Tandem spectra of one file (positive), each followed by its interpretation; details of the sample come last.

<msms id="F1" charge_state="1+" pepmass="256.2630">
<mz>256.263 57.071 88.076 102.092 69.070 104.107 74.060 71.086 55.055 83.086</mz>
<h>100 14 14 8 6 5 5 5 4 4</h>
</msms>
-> Level 3: C16H33NO | [M+H]+ | Palmitamide or isomer | CCCCCCCCCCCCCCCC(N)=O Chain, branch and double-bond positions are not determined. Eluted at 3.2 min.
Assigned peaks: 55.055 = C4H7+; 57.071 = C4H9+; 69.070 = C5H9+; 71.086 = C5H11+; 74.060 = C3H8NO+; 83.086 = C6H11+; 88.076 = C4H10NO+; 102.092 = C5H12NO+; 256.263 = precursor

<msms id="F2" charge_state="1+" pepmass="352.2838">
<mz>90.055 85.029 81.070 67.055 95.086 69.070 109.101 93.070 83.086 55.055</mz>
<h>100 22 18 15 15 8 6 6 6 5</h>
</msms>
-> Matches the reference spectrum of FA 18:2 amide of alanine: C21H37NO3, ion [M+H]+. Class: N-acyl amide. Eluted at 3.2 min.
Assigned peaks: 55.055 = C4H7+; 67.055 = C5H7+; 69.070 = C5H9+; 81.070 = C6H9+; 83.086 = C6H11+; 90.055 = C3H8NO2+; 93.070 = C7H9+; 95.086 = C7H11+; 109.101 = C8H13+

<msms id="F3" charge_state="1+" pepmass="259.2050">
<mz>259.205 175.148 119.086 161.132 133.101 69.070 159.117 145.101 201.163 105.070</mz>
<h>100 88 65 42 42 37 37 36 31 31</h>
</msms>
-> Composition C18H27O+; not identified further. Class: Prenol lipids. (p = 1.00). Eluted at 3.2 min.
Assigned peaks: 69.070 = C5H9+; 105.070 = C8H9+; 119.086 = C9H11+; 133.101 = C10H13+; 145.101 = C11H13+; 159.117 = C12H15+; 161.132 = C12H17+; 175.148 = C13H19+; 201.163 = C15H21+; 259.205 = precursor

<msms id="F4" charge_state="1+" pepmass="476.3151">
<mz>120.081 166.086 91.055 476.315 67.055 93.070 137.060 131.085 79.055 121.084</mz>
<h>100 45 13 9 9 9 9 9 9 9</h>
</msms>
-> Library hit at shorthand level: FA 22:6 amide of phenylalanine | C31H41NO3 | [M+H]+. The chain is known only by its carbons and double bonds. Eluted at 3.2 min.
Assigned peaks: 79.055 = C6H7+; 91.055 = C7H7+; 93.070 = C7H9+; 120.081 = C8H10N+; 131.085 = C10H11+; 166.086 = C9H12NO2+; 476.315 = precursor

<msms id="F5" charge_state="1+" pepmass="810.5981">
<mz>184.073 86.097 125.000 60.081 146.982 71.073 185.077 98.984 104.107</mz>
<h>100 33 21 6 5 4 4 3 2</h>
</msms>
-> Likely formula C46H84NO8P ([M+H]+, ion C46H85NO8P+). Class: Glycerophospholipids. (p = 0.94). Eluted at 3.3 min.
Assigned peaks: 60.081 = C3H10N+; 86.097 = C5H12N+; 125.000 = C2H6O4P+; 184.073 = C5H15NO4P+

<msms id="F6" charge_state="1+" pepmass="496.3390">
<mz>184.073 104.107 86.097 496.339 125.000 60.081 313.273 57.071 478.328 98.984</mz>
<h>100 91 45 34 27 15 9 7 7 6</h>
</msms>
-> Fragments are those of a lysophosphatidylcholine. Mass fits LPC 16:0, C24H50NO7P, as [M+H]+. Branching and the place of the chain on the backbone are not determined. Eluted at 3.3 min.
Assigned peaks: 57.071 = C4H9+; 60.081 = C3H10N+; 86.097 = C5H12N+; 98.984 = H4O4P+; 104.107 = C5H14NO+; 125.000 = C2H6O4P+; 184.073 = C5H15NO4P+; 313.273 = C19H37O3+; 478.328 = C24H49NO6P+; 496.339 = precursor

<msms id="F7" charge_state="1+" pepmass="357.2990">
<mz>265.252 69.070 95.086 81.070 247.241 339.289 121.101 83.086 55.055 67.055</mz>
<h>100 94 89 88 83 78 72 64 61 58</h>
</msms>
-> [M+H]+ of MG 18:1, C21H40O4. (p = 0.96). Eluted at 3.3 min.
Assigned peaks: 55.055 = C4H7+; 67.055 = C5H7+; 69.070 = C5H9+; 81.070 = C6H9+; 83.086 = C6H11+; 95.086 = C7H11+; 121.101 = C9H13+; 247.241 = C18H31+; 265.252 = C18H33O+; 339.289 = C21H39O3+

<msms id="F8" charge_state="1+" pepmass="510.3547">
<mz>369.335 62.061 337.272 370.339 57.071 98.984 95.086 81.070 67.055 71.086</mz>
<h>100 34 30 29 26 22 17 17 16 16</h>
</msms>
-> Composition C25H53NO7P+; not identified further. (p = 1.00). Eluted at 3.3 min.
Assigned peaks: 57.071 = C4H9+; 62.061 = C2H8NO+; 67.055 = C5H7+; 71.086 = C5H11+; 81.070 = C6H9+; 95.086 = C7H11+; 98.984 = H4O4P+; 369.335 = C23H45O3+

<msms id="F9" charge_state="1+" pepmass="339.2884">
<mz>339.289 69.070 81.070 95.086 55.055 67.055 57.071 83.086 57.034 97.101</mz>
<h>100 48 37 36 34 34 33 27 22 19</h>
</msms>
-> Composition C21H39O3+; not identified further. Class: Glycerolipids. (p = 1.00). Eluted at 3.3 min.
Assigned peaks: 55.055 = C4H7+; 57.034 = C3H5O+; 57.071 = C4H9+; 67.055 = C5H7+; 69.070 = C5H9+; 81.070 = C6H9+; 83.086 = C6H11+; 95.086 = C7H11+; 97.101 = C7H13+; 339.289 = precursor

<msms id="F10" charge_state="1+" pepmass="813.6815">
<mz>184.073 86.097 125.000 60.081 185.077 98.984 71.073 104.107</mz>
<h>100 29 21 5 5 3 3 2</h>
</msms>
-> Lipid: SM 42:2;O2 (C47H93N2O6P, [M+H]+). Only the total of carbons and double bonds is known. Eluted at 3.3 min.
Assigned peaks: 60.081 = C3H10N+; 86.097 = C5H12N+; 125.000 = C2H6O4P+; 184.073 = C5H15NO4P+

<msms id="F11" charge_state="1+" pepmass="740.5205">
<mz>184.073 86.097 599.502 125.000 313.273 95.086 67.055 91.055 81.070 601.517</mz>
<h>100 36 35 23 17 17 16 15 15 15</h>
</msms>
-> Composition C41H75NO8P+; not identified further. Class: Glycerophospholipids. (p = 0.99). Eluted at 3.3 min.
Assigned peaks: 67.055 = C5H7+; 81.070 = C6H9+; 86.097 = C5H12N+; 91.055 = C7H7+; 95.086 = C7H11+; 125.000 = C2H6O4P+; 184.073 = C5H15NO4P+; 313.273 = C19H37O3+; 599.502 = C39H67O4+; 601.517 = C39H69O4+

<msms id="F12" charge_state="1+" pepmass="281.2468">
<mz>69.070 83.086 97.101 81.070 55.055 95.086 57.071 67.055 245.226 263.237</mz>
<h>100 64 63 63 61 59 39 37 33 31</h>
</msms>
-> Composition C18H33O2+; not identified further. Class: Fatty Acyls. (p = 1.00). Eluted at 3.3 min.
Assigned peaks: 55.055 = C4H7+; 57.071 = C4H9+; 67.055 = C5H7+; 69.070 = C5H9+; 81.070 = C6H9+; 83.086 = C6H11+; 95.086 = C7H11+; 97.101 = C7H13+; 245.226 = C18H29+; 263.237 = C18H31O+

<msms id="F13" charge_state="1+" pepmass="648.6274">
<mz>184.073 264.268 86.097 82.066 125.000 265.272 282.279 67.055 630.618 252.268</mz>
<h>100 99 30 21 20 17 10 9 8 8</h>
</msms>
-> [M+H]+ of Cer 18:1;O2/24:1, C42H81NO3 (rule-based lipid annotation). Double-bond positions are not determined. Eluted at 3.3 min.
Assigned peaks: 67.055 = C5H7+; 82.066 = C5H8N+; 252.268 = C17H34N+; 264.268 = C18H34N+; 282.279 = C18H36NO+; 630.618 = C42H80NO2+

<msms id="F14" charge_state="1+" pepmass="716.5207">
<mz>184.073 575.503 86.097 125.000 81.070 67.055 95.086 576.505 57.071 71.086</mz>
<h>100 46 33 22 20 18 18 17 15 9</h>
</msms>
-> Composition C39H75NO8P+; not identified further. (p = 0.99). Eluted at 3.3 min.
Assigned peaks: 57.071 = C4H9+; 67.055 = C5H7+; 71.086 = C5H11+; 81.070 = C6H9+; 86.097 = C5H12N+; 95.086 = C7H11+; 125.000 = C2H6O4P+; 184.073 = C5H15NO4P+; 575.503 = C37H67O4+

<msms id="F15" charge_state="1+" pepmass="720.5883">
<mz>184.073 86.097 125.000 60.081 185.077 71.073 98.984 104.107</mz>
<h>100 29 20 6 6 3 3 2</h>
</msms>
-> Level 3: PC O-32:0 | C40H82NO7P | [M+H]+. Only the total of carbons and double bonds is known. Eluted at 3.3 min.
Assigned peaks: 60.081 = C3H10N+; 86.097 = C5H12N+; 125.000 = C2H6O4P+; 184.073 = C5H15NO4P+

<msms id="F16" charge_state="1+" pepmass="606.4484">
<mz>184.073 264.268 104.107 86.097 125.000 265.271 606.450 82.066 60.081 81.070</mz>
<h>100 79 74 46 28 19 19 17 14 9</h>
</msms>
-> lysophosphatidylcholine; LPC 24:1; C32H64NO7P; [M+H]+. Eluted at 3.3 min.
Assigned peaks: 60.081 = C3H10N+; 81.070 = C6H9+; 82.066 = C5H8N+; 86.097 = C5H12N+; 104.107 = C5H14NO+; 125.000 = C2H6O4P+; 184.073 = C5H15NO4P+; 264.268 = C18H34N+; 606.450 = precursor

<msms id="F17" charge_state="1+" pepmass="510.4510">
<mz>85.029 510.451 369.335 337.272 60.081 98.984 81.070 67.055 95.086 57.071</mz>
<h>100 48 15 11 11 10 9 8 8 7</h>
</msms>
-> Composition C31H60NO4+; not identified further. Class: Fatty Acyls. (p = 0.90). Eluted at 3.3 min.
Assigned peaks: 57.071 = C4H9+; 60.081 = C3H10N+; 67.055 = C5H7+; 81.070 = C6H9+; 85.029 = C4H5O2+; 95.086 = C7H11+; 369.335 = C23H45O3+; 510.451 = precursor

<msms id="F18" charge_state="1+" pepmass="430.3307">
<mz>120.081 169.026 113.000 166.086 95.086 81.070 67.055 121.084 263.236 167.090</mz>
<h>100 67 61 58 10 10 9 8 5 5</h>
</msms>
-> Likely formula C27H43NO3 ([M+H]+, ion C27H44NO3+). Class: Carboxylic acids and derivatives. (p = 0.98). Eluted at 3.4 min.
Assigned peaks: 67.055 = C5H7+; 81.070 = C6H9+; 95.086 = C7H11+; 120.081 = C8H10N+; 166.086 = C9H12NO2+; 263.236 = C18H31O+

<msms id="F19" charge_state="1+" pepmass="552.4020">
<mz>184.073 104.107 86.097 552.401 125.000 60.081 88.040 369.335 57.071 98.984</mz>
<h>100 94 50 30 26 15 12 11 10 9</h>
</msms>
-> LPC 20:0, C28H58NO7P, [M+H]+; lysophosphatidylcholine by its class-specific fragments. The spectrum gives chain length, not branching or attachment site. Eluted at 3.4 min.
Assigned peaks: 57.071 = C4H9+; 60.081 = C3H10N+; 86.097 = C5H12N+; 88.040 = C3H6NO2+; 98.984 = H4O4P+; 104.107 = C5H14NO+; 125.000 = C2H6O4P+; 184.073 = C5H15NO4P+; 369.335 = C23H45O3+; 552.401 = precursor

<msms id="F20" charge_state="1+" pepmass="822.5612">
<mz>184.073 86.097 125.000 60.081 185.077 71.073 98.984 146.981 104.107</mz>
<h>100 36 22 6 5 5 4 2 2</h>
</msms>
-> Likely formula C46H80NO9P ([M+H]+, ion C46H81NO9P+). (p = 0.91). Eluted at 3.4 min.
Assigned peaks: 60.081 = C3H10N+; 86.097 = C5H12N+; 125.000 = C2H6O4P+; 184.073 = C5H15NO4P+

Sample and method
Organism: Mus musculus
Acquired on: Q Exactive Plus
Time: 17 days after infection
Method: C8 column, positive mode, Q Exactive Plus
Strain: C3H/HeJ
Health: healthy
Material: liver
Treatment: uninfected, no treatment
Project: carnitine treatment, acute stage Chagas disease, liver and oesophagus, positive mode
